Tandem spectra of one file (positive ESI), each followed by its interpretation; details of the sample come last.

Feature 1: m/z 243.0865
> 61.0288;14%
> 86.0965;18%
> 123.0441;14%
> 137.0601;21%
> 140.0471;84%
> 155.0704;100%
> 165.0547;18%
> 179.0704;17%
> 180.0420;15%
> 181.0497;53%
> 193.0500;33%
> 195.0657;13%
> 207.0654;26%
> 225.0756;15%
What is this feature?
Formula C11H14O6 ([M+H]+), rings plus double bonds: 5. No structure assigned. RT = 1.2 min.
Annotated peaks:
- 225.0756 C11H13O5+ loss of H2O
- 207.0654 C11H11O4+ loss of 2 H2O
- 195.0657 C10H11O4+ loss of CH4O2
- 193.0500 C10H9O4+ loss of CH6O2
- 181.0497 C9H9O4+ loss of C2H6O2
- 180.0420 C9H8O4+•
- 179.0704 C10H11O3+ loss of CH2O2 + H2O
- 165.0547 C9H9O3+ loss of C2H6O3
- 155.0704 C8H11O3+ loss of C3H4O3
- 140.0471 C7H8O3+•
- 137.0601 C8H9O2+
- 123.0441 C7H7O2+
- 61.0288 C2H5O2+

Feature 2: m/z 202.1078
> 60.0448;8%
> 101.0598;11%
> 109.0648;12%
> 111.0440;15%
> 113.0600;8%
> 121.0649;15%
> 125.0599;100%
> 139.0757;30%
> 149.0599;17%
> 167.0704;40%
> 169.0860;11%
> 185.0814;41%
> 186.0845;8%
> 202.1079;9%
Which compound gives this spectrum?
The ion is C9H16NO4+. RT = 1.0 min.
Annotated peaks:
- 202.1079 precursor
- 185.0814 C9H13O4+ loss of NH3
- 167.0704 C9H11O3+ loss of H2O + NH3
- 149.0599 C9H9O2+ loss of 2 H2O + NH3
- 139.0757 C8H11O2+ loss of CH5NO2
- 125.0599 C7H9O2+ loss of C2H7NO2
- 121.0649 C8H9O+ loss of CH7NO3
- 113.0600 C6H9O2+ loss of C3H7NO2
- 111.0440 C6H7O2+ loss of C3H9NO2
- 109.0648 C7H9O+ loss of C2H7NO3
- 101.0598 C5H9O2+

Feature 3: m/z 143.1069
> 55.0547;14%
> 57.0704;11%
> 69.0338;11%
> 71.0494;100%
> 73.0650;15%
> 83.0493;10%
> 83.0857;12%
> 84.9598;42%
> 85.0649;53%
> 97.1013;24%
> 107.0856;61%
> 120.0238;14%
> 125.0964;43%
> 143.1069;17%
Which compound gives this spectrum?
C8H15O2+; most likely C8H14O2 as [M+H]+. No structure assigned. RT = 1.0 min.
Annotated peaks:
- 143.1069 precursor
- 125.0964 C8H13O+ loss of H2O
- 107.0856 C8H11+ loss of 2 H2O
- 97.1013 C7H13+ loss of CH2O2
- 85.0649 C5H9O+ loss of C3H6O
- 83.0857 C6H11+ loss of C2H4O2
- 83.0493 C5H7O+ loss of C3H8O
- 73.0650 C4H9O+ loss of C4H6O
- 71.0494 C4H7O+ loss of C4H8O
- 69.0338 C4H5O+ loss of C4H10O
- 57.0704 C4H9+ loss of C4H6O2
- 55.0547 C4H7+ loss of C4H8O2

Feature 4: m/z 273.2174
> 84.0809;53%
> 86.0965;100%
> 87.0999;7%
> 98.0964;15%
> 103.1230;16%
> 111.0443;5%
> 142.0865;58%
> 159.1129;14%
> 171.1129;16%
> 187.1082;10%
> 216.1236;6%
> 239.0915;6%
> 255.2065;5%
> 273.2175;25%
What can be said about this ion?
C14H29N2O3+; most likely C14H28N2O3 as [M+H]+. No structure assigned. RT = 1.2 min.
Annotated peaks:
- 273.2175 precursor
- 255.2065 C14H27N2O2+ loss of H2O
- 187.1082 C8H15N2O3+ loss of C6H14
- 171.1129 C8H15N2O2+
- 159.1129 C7H15N2O2+
- 142.0865 C7H12NO2+
- 111.0443 C6H7O2+
- 103.1230 C5H15N2+
- 98.0964 C6H12N+
- 86.0965 C5H12N+
- 84.0809 C5H10N+

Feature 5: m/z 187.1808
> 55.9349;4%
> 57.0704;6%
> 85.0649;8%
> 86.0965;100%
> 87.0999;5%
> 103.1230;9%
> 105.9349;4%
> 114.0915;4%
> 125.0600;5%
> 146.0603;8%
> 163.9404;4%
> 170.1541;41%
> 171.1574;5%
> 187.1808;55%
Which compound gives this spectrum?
C10H23N2O+; most likely C10H22N2O as [M+H]+. No structure assigned. RT = 1.0 min.
Annotated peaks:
- 187.1808 precursor
- 170.1541 C10H20NO+ loss of NH3
- 114.0915 C6H12NO+ loss of C4H11N
- 103.1230 C5H15N2+ loss of C5H8O
- 86.0965 C5H12N+
- 85.0649 C5H9O+
- 57.0704 C4H9+

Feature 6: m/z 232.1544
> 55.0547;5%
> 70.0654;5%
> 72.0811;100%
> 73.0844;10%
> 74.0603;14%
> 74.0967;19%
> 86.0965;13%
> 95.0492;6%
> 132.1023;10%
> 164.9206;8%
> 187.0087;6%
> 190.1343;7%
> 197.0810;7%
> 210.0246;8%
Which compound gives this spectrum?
The ion is C11H22NO4+. RT = 1.2 min.
Annotated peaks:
- 132.1023 C6H14NO2+
- 95.0492 C6H7O+
- 86.0965 C5H12N+
- 74.0967 C4H12N+
- 74.0603 C3H8NO+
- 72.0811 C4H10N+
- 70.0654 C4H8N+
- 55.0547 C4H7+

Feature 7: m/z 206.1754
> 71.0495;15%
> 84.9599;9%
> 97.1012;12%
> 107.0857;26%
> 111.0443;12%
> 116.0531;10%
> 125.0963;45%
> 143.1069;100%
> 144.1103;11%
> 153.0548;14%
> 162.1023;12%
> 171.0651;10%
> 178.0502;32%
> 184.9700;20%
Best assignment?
C10H24NO3+; most likely C10H20O3 as [M+NH4]+. No structure assigned. RT = 0.9 min.
Annotated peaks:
- 143.1069 C8H15O2+ loss of C2H9NO
- 125.0963 C8H13O+ loss of C2H11NO2
- 107.0857 C8H11+ loss of C2H13NO3
- 97.1012 C7H13+
- 71.0495 C4H7O+

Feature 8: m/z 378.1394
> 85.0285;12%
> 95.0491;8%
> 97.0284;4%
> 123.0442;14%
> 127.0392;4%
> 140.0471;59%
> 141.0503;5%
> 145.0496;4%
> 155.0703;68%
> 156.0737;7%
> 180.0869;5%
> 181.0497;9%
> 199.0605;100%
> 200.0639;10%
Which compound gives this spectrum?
Glucosyringic acid, COc1cc(C(=O)O)cc(OC)c1OC1OC(CO)C(O)C(O)C1O or a close isomer (C15H20O10, [M+NH4]+). RT = 1.0 min.
Possible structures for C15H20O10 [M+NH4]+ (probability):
- 40% Glucosyringic acid, COc1cc(C(=O)O)cc(OC)c1OC1OC(CO)C(O)C(O)C1O
- 12% Benzoic acid + 1O, 2MeO, O-Hex, COc1cc(C(=O)OC2OC(CO)C(O)C(O)C2O)cc(OC)c1O
- 48% something else
Annotated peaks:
- 199.0605 C9H11O5+
- 181.0497 C9H9O4+
- 180.0869 C6H14NO5+
- 155.0703 C8H11O3+
- 140.0471 C7H8O3+•
- 127.0392 C6H7O3+
- 123.0442 C7H7O2+
- 97.0284 C5H5O2+
- 95.0491 C6H7O+
- 85.0285 C4H5O2+

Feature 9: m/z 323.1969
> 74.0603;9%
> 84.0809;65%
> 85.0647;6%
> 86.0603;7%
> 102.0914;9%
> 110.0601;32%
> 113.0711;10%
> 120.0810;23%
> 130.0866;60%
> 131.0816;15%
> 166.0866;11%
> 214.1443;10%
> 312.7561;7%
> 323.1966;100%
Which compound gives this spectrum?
Ion formula probably C17H27N2O4+. RT = 1.2 min.
Annotated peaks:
- 323.1966 precursor
- 214.1443 C11H20NO3+
- 166.0866 C9H12NO2+
- 131.0816 C5H11N2O2+
- 130.0866 C6H12NO2+
- 120.0810 C8H10N+
- 113.0711 C5H9N2O+
- 110.0601 C6H8NO+
- 102.0914 C5H12NO+
- 86.0603 C4H8NO+
- 85.0647 C5H9O+
- 84.0809 C5H10N+
- 74.0603 C3H8NO+

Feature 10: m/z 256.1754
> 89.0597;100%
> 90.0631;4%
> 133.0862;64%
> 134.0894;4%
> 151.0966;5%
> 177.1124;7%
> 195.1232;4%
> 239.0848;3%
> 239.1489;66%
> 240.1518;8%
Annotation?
C10H22O6, seen as [M+NH4]+; assigned to pentaethylene glycol, OCCOCCOCCOCCOCCO. RT = 1.0 min.
Possible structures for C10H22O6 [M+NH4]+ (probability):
- 91% pentaethylene glycol, OCCOCCOCCOCCOCCO
- 9% something else
Annotated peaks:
- 239.1489 C10H23O6+ loss of NH3
- 177.1124 C8H17O4+ from *CCOCCOCCOCCO
- 151.0966 C6H15O4+ from *OCCOCCOCCO
- 133.0862 C6H13O3+ from *CCOCCOCCO
- 89.0597 C4H9O2+ from *CCOCCO

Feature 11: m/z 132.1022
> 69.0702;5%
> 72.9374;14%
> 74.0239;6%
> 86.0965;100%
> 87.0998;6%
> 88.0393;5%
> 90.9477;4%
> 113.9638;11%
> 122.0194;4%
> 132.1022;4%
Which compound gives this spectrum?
C6H14NO2+; most likely C6H13NO2 as [M+H]+. No structure assigned. Likely class: Carboxylic acids and derivatives. RT = 0.8 min.
Possible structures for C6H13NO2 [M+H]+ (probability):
- 23% Leucine, CC(C)CC(N)C(=O)O
- 12% Isoleucine, CCC(C)C(N)C(=O)O
- 5% Norleucine, CCCCC(N)C(=O)O
- 60% something else
Annotated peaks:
- 132.1022 precursor
- 88.0393 C3H6NO2+ loss of C3H8
- 86.0965 C5H12N+ loss of CH2O2
- 74.0239 C2H4NO2+ loss of C4H10
- 69.0702 C5H9+ loss of CH5NO2

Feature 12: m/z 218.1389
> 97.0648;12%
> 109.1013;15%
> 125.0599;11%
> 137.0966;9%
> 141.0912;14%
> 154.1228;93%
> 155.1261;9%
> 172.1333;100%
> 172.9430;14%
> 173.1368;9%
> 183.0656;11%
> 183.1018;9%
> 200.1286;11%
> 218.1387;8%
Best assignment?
The ion is C10H20NO4+. RT = 1.2 min.
Annotated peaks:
- 218.1387 precursor
- 200.1286 C10H18NO3+ loss of H2O
- 183.1018 C10H15O3+ loss of H2O + NH3
- 172.1333 C9H18NO2+ loss of CH2O2
- 154.1228 C9H16NO+ loss of CH2O2 + H2O
- 141.0912 C8H13O2+ loss of C2H7NO2
- 137.0966 C9H13O+ loss of CH7NO3
- 125.0599 C7H9O2+ loss of C3H11NO2
- 109.1013 C8H13+
- 97.0648 C6H9O+

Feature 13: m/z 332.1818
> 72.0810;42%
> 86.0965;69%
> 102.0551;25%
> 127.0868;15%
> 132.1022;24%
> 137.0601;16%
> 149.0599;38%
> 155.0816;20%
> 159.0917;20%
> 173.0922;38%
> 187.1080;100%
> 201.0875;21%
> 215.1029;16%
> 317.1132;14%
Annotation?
C14H26N3O6+; most likely C14H25N3O6 as [M+H]+. No structure assigned. RT = 1.0 min.
Possible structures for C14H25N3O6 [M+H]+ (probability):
- 14% Asp-Val-Val, CC(C)C(NC(=O)C(NC(=O)C(N)CC(=O)O)C(C)C)C(=O)O
- 86% something else
Annotated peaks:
- 215.1029 C9H15N2O4+
- 201.0875 C8H13N2O4+
- 187.1080 C8H15N2O3+
- 173.0922 C7H13N2O3+
- 159.0917 C10H11N2+
- 155.0816 C7H11N2O2+
- 149.0599 C9H9O2+
- 137.0601 C8H9O2+
- 132.1022 C6H14NO2+
- 127.0868 C6H11N2O+
- 102.0551 C4H8NO2+
- 86.0965 C5H12N+
- 72.0810 C4H10N+

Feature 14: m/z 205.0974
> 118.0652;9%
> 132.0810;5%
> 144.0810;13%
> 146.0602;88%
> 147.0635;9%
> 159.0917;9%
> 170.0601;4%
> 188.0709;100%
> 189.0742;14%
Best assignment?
Tryptophan, C11H12N2O2, [M+H]+, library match (level 2). SMILES NC(Cc1c[nH]c2ccccc12)C(=O)O Could also be O=C(O)CNCc1c[nH]c2ccccc12. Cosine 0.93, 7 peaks. RT = 1.0 min.
Annotated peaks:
- 188.0709 C11H10NO2+ loss of NH3
- 170.0601 C11H8NO+ loss of H2O + NH3
- 159.0917 C10H11N2+ loss of CH2O2
- 146.0602 C9H8NO+ loss of C2H5NO
- 144.0810 C10H10N+ loss of CH3NO2
- 132.0810 C9H10N+ loss of C2H3NO2
- 118.0652 C8H8N+ loss of C3H5NO2

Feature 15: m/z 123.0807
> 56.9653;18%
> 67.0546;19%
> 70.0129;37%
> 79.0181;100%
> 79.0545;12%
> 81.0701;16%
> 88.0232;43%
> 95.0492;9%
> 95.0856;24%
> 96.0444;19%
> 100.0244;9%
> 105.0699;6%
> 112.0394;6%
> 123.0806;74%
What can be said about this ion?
C8H11O+; most likely C8H10O as [M+H]+. No structure assigned. RT = 1.3 min.
Annotated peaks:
- 123.0806 precursor
- 105.0699 C8H9+ loss of H2O
- 95.0856 C7H11+ loss of CO
- 95.0492 C6H7O+ loss of C2H4
- 81.0701 C6H9+ loss of C2H2O
- 79.0545 C6H7+ loss of C2H4O
- 79.0181 C5H3O+ loss of C3H8
- 67.0546 C5H7+ loss of C3H4O

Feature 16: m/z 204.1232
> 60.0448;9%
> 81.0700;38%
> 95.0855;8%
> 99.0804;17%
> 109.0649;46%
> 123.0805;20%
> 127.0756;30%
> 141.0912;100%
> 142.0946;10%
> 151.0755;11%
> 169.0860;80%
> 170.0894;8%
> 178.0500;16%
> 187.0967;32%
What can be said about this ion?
The ion is C9H18NO4+. RT = 0.8 min.
Annotated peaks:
- 187.0967 C9H15O4+ loss of NH3
- 169.0860 C9H13O3+ loss of H2O + NH3
- 151.0755 C9H11O2+ loss of 2 H2O + NH3
- 141.0912 C8H13O2+ loss of CH5NO2
- 127.0756 C7H11O2+ loss of C2H7NO2
- 123.0805 C8H11O+ loss of CH7NO3
- 109.0649 C7H9O+ loss of C2H9NO3
- 99.0804 C6H11O+
- 95.0855 C7H11+
- 81.0700 C6H9+

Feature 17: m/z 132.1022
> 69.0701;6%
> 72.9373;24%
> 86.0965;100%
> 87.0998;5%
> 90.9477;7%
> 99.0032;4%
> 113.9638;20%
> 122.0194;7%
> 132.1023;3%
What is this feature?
C6H14NO2+; most likely C6H13NO2 as [M+H]+. No structure assigned. Likely class: Carboxylic acids and derivatives. RT = 1.2 min.
Possible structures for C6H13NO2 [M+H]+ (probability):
- 23% Leucine, CC(C)CC(N)C(=O)O
- 12% Isoleucine, CCC(C)C(N)C(=O)O
- 5% Norleucine, CCCCC(N)C(=O)O
- 60% something else
Annotated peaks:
- 132.1023 precursor
- 86.0965 C5H12N+ loss of CH2O2
- 69.0701 C5H9+ loss of CH5NO2

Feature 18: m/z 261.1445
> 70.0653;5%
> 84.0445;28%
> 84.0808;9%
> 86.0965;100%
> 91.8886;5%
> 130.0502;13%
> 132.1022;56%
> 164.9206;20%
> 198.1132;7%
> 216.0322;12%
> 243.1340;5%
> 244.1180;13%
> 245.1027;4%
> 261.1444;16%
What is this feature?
C11H20N2O5, [M+H]+: gamma-Glutamylleucine or an isomer (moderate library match). CC(C)CC(NC(=O)CCC(N)C(=O)O)C(=O)O. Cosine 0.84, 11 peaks. RT = 1.1 min.
Annotated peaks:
- 261.1444 precursor
- 244.1180 C11H18NO5+ loss of NH3
- 243.1340 C11H19N2O4+ loss of H2O
- 198.1132 C10H16NO3+ loss of CH5NO2
- 132.1022 C6H14NO2+
- 130.0502 C5H8NO3+
- 86.0965 C5H12N+
- 84.0445 C4H6NO+

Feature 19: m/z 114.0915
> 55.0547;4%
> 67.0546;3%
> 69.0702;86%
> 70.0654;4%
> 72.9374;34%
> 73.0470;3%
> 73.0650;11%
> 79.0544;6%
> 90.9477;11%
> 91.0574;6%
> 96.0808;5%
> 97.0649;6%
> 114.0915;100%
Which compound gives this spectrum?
The ion is C6H12NO+. RT = 1.2 min.
Annotated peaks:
- 114.0915 precursor
- 97.0649 C6H9O+ loss of NH3
- 96.0808 C6H10N+ loss of H2O
- 79.0544 C6H7+ loss of H2O + NH3
- 73.0650 C4H9O+ loss of C2H3N
- 70.0654 C4H8N+ loss of C2H4O
- 69.0702 C5H9+ loss of CH3NO
- 67.0546 C5H7+ loss of CH5NO
- 55.0547 C4H7+ loss of C2H5NO

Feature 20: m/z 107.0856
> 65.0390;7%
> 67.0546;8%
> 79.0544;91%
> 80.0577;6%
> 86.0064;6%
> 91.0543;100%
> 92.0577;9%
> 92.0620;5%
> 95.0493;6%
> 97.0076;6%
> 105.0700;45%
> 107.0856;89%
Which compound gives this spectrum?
The ion is C8H11+. RT = 0.9 min.
Annotated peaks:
- 107.0856 precursor
- 91.0543 C7H7+ loss of CH4
- 79.0544 C6H7+ loss of C2H4
- 67.0546 C5H7+ loss of C3H4
- 65.0390 C5H5+ loss of C3H6
